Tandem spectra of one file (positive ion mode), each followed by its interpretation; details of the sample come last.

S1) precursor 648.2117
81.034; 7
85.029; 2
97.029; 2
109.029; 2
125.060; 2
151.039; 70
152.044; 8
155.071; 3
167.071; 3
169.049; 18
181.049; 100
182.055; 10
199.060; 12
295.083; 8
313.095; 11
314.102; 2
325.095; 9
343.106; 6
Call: Likely formula C27H34O17 ([M+NH4]+, ion C27H38NO17+). Class: Tannins. Confidence 0.99. It comes off at 127 s.
Peak assignments: 81.034: C5H5O+; 151.039: C8H7O3+; 169.049: C8H9O4+; 181.049: C9H9O4+; 199.060: C9H11O5+

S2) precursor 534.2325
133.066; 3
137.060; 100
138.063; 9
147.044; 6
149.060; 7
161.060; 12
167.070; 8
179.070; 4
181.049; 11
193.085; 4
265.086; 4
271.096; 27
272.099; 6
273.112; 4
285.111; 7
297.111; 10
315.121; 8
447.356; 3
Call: Likely formula C27H32O10 ([M+NH4]+, ion C27H36NO10+). Class: Dibenzylbutane lignans. Confidence 0.97. It comes off at 129 s.
Candidates for C27H32O10 [M+NH4]+, with the chance of each: COc1cc(C(O)C(CO)Oc2ccc(C(O)C(CO)c3ccc(O)c(OC)c3)cc2OC)ccc1O 0.44; COc1cc(C(O)C(CO)Oc2ccc(C(O)C(CO)Oc3ccccc3OC)cc2OC)ccc1O 0.06; none of these 0.50
Peak assignments: 137.060: C8H9O2+; 147.044: C9H7O2+; 149.060: C9H9O2+; 161.060: C10H9O2+; 167.070: C9H11O3+; 179.070: C10H11O3+; 181.049: C9H9O4+; 271.096: C16H15O4+; 285.111: C17H17O4+; 297.111: C18H17O4+; 315.121: C18H19O5+

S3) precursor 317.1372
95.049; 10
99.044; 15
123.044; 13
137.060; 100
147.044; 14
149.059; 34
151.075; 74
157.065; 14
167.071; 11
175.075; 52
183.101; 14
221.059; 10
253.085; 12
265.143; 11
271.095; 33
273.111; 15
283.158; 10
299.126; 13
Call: Ion formula C18H21O5+; adduct and structure open. Confidence 1.00. It comes off at 130 s.
Peak assignments: 95.049: C6H7O+; 99.044: C5H7O2+; 123.044: C7H7O2+; 137.060: C8H9O2+; 147.044: C9H7O2+; 149.059: C9H9O2+; 151.075: C9H11O2+; 157.065: C11H9O+; 167.071: C9H11O3+; 175.075: C11H11O2+; 183.101: C10H15O3+; 221.059: C15H9O2+ loss of C3H12O3; 253.085: C16H13O3+ loss of C2H8O2; 271.095: C16H15O4+ loss of C2H6O; 273.111: C16H17O4+ loss of C2H4O; 299.126: C18H19O4+ loss of H2O

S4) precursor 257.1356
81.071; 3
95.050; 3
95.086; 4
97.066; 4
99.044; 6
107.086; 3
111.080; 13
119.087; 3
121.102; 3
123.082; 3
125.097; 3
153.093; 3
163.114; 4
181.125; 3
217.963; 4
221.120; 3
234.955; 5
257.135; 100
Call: Likely formula C11H22O5 ([M+Na]+, ion C11H22NaO5+). Another ion of the same compound would help confirm this. Confidence 0.92. It comes off at 131 s.
Peak assignments: 81.071: C6H9+; 95.050: C6H7O+; 95.086: C7H11+; 97.066: C6H9O+; 99.044: C5H7O2+; 107.086: C8H11+; 111.080: C7H11O+; 121.102: C9H13+; 125.097: C8H13O+; 257.135: C11H22NaO5+ (precursor)

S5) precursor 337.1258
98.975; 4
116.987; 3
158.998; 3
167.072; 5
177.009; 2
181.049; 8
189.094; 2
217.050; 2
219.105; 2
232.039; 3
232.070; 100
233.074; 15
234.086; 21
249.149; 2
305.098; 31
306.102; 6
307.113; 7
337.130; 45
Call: Likely formula C15H22O7 ([M+Na]+, ion C15H22NaO7+). Confidence 0.91. It comes off at 137 s.
Candidates for C15H22O7 [M+Na]+, with the chance of each: COc1cc(C=CCO)cc(OC)c1OC(CO)C(O)CO (in silico) 0.13; none of these 0.87
Peak assignments: 181.049: C9H9O4+; 305.098: C14H18NaO6+ loss of CH4O; 307.113: C14H20NaO6+ loss of CH2O

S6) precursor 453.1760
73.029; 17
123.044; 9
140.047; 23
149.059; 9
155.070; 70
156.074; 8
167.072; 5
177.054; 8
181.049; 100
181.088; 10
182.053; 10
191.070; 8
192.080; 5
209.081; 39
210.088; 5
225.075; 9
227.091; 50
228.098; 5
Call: Ion formula C22H29O10+; adduct and structure open. Class: Organooxygen compounds. Confidence 1.00. It comes off at 140 s.
Peak assignments: 73.029: C3H5O2+; 123.044: C7H7O2+; 149.059: C9H9O2+; 155.070: C8H11O3+; 177.054: C10H9O3+; 181.049: C9H9O4+; 191.070: C11H11O3+; 209.081: C11H13O4+; 225.075: C11H13O5+; 227.091: C11H15O5+

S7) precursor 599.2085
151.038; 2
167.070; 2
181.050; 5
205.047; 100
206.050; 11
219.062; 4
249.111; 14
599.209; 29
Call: Likely formula C29H36O12 ([M+Na]+, ion C29H36NaO12+). Confidence 0.99. It comes off at 143 s.
Peak assignments: 181.050: C9H9O4+; 205.047: C9H10NaO4+; 599.209: C29H36NaO12+ (precursor)

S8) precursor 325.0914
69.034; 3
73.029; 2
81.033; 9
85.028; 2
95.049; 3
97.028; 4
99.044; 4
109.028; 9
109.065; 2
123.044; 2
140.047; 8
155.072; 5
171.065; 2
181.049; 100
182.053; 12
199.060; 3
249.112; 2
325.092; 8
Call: Ion formula C15H17O8+; adduct and structure open. Confidence 0.98. It comes off at 144 s.
Candidates for C15H20O10 [M+H-2H2O]+, with the chance of each: COc1cc(C(=O)OCC2OC(O)C(O)C(O)C2O)cc(OC)c1O 0.28; none of these 0.72
Peak assignments: 81.033: C5H5O+; 97.028: C5H5O2+; 109.028: C6H5O2+; 181.049: C9H9O4+; 325.092: C15H17O8+ (precursor)

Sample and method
Organism: Homo sapiens
Instrument: Q Exactive
Preparation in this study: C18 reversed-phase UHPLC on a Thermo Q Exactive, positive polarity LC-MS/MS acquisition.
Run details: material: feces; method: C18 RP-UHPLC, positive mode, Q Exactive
Study: ONR HumanStudy
Keywords: Sleep
Accession: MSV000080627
